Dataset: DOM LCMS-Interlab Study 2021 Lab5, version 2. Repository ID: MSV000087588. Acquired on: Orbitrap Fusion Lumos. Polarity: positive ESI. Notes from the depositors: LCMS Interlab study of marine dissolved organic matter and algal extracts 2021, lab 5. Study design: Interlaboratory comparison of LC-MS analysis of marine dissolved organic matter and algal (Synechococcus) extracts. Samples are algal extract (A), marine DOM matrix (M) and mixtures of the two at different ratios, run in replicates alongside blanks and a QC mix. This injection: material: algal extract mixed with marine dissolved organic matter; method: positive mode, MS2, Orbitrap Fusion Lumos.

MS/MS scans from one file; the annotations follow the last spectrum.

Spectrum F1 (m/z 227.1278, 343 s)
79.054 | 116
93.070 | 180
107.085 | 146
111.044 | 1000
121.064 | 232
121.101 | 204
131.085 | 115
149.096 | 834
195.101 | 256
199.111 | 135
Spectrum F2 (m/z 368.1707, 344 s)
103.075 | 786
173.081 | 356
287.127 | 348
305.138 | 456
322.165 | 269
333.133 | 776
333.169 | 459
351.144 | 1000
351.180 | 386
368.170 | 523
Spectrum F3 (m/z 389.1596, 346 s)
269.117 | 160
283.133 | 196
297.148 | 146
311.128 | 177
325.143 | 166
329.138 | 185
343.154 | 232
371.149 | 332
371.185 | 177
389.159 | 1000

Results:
F1 (227.1278): C12H19O4+; most likely C12H18O4 as [M+H]+. No structure assigned.
Peak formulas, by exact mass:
  195.101: C11H15O3+
  149.096: C10H13O+
  131.085: C10H11+
  121.101: C9H13+
  121.064: C8H9O+
  111.044: C6H7O2+
  107.085: C8H11+
  93.070: C7H9+
  79.054: C6H7+
F2 (368.1707): The ion is C18H26NO7+.
Peak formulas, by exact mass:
  368.170: precursor
  351.144: C18H23O7+
  333.133: C18H21O6+
  305.138: C17H21O5+
  287.127: C17H19O4+
  173.081: C8H13O4+
  103.075: C5H11O2+
F3 (389.1596): The ion is C21H25O7+.
Peak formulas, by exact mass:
  389.159: precursor
  371.149: C21H23O6+
  343.154: C20H23O5+
  329.138: C19H21O5+
  325.143: C20H21O4+
  311.128: C19H19O4+
  297.148: C19H21O3+
  283.133: C18H19O3+
  269.117: C17H17O3+
